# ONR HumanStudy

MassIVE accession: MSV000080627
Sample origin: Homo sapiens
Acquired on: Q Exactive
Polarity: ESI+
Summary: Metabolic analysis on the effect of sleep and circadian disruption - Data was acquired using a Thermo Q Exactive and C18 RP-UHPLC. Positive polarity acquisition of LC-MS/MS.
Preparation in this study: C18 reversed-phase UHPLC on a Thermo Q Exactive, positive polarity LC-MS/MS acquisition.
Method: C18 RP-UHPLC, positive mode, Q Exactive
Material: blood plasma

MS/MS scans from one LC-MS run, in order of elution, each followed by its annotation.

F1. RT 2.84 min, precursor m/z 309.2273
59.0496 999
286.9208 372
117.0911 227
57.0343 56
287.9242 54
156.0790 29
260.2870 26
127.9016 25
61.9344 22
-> Ion C15H33O6+, likely [M+H]+ of C15H32O6; structure open.
Candidates for C15H32O6 [M+H]+, with the chance of each: PPG (5), CC(O)COC(C)COC(C)COC(C)COC(C)CO (0.28) | CC(O)COCC(C)OC(C)COCC(C)OC(C)CO (0.08) | CC(O)COC(C)COCC(C)OCC(C)OCC(C)O (0.04) | OCCCOCCCOCCCOCCCOCCCO (0.03) | other (0.57)

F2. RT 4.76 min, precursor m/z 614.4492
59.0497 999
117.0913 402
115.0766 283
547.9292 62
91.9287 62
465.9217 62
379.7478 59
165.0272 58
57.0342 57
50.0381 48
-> Ion C30H64NO11+, likely [M+NH4]+ of C30H60O11; structure open.
Candidates for C30H60O11 [M+NH4]+, with the chance of each: CC(O)COC(C)COC(C)COC(C)COC(C)COC(C)COC(C)COC(C)COC(C)COCC1CO1 (in silico) (0.16) | CC(CO)OCC(C)OCC(C)OCC(C)OCC(C)OCC(C)OCC(C)OCC(C)OCC(C)OCC1CO1 (in silico) (0.06) | other (0.78)

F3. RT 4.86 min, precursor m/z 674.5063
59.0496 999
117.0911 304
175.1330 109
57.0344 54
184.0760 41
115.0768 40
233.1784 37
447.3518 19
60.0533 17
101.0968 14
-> Best structure, with high confidence: PPG (11), CC(O)COC(C)COC(C)COC(C)COC(C)COC(C)COC(C)COC(C)COC(C)COC(C)COC(C)CO (C33H68O12, [M+NH4]+).
Candidates for C33H68O12 [M+NH4]+, with the chance of each: PPG (11), CC(O)COC(C)COC(C)COC(C)COC(C)COC(C)COC(C)COC(C)COC(C)COC(C)COC(C)CO (0.94) | other (0.06)

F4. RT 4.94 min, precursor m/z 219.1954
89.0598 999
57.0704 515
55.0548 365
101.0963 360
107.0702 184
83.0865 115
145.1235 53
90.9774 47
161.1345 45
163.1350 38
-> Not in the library, but it fragments like Tetraethyleneglycol monobutyl ether (CCCCOCCOCCOCCOCCO) offset by -31.9898 = -O2. Formula C12H26O3, [M+H]+. Probably two oxygens fewer; the site is not known. Treat the relationship as a lead only.

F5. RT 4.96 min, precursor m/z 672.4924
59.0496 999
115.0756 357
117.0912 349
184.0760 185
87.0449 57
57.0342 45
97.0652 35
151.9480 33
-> Ion C33H70NO12+, likely [M+NH4]+ of C33H66O12; structure open.
Candidates for C33H66O12 [M+NH4]+, with the chance of each: CC(O)COC(C)COC(C)COC(C)COC(C)COC(C)COC(C)COC(C)COC(C)COC(C)COCC1CO1 (in silico) (0.08) | CC(CO)OCC(C)OCC(C)OCC(C)OCC(C)OCC(C)OCC(C)OCC(C)OCC(C)OCC(C)OCC1CO1 (in silico) (0.03) | other (0.89)

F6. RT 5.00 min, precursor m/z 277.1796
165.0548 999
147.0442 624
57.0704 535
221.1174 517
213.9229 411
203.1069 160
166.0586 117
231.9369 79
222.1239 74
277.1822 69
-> Composition C17H25O3+; not identified further. Class: Cinnamic acids and derivatives.

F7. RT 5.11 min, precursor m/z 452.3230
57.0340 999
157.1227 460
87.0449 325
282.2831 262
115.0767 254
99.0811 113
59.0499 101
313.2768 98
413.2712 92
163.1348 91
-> Ion C22H46NO8+, likely [M+NH4]+ of C22H42O8; structure open.

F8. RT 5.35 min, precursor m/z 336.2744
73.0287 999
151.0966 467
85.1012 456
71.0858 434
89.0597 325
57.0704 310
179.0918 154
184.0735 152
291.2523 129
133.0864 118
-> Ion C17H38NO5+, likely [M+NH4]+ of C17H34O5; structure open.
Candidates for C17H34O5 [M+NH4]+, with the chance of each: CCCCCCCCCCOCCOCCOCCOC=O (in silico) (0.19) | other (0.81)

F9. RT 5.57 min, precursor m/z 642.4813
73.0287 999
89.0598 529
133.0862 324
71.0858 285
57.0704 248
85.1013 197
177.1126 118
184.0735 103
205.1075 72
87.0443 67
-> Ion C32H68NO11+, likely [M+NH4]+ of C32H64O11; structure open.
Candidates for C32H64O11 [M+NH4]+, with the chance of each: CCCCCCCCCCCCCOCCOCCOCCOCCOCCOCCOCCOCCOCCOC=O (in silico) (0.15) | CCCCCCCCCCCCCOCCOCCOCCOCCOCCOCCOCCOCCOCCC(=O)O (0.05) | other (0.80)

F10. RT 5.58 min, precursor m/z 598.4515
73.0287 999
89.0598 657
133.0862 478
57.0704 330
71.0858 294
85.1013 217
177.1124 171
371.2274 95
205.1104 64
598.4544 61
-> Ion C30H64NO10+, likely [M+NH4]+ of C30H60O10; structure open.
Candidates for C30H60O10 [M+NH4]+, with the chance of each: CCCCCCCCCCCCCOCCOCCOCCOCCOCCOCCOCCOCCOC=O (in silico) (0.18) | CCCCCCCCCCCCCOCCOCCOCCOCCOCCOCCOCCOCCC(=O)O (0.04) | other (0.78)

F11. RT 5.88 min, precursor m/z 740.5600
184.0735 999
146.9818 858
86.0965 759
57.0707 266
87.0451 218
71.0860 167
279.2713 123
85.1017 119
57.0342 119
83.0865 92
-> Composition C40H80NNaO7P+; not identified further. Class: Glycerophospholipids.

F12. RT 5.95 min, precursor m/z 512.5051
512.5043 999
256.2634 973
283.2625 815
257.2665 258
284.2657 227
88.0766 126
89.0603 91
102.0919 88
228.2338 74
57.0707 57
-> Composition C32H66NO3+; not identified further.
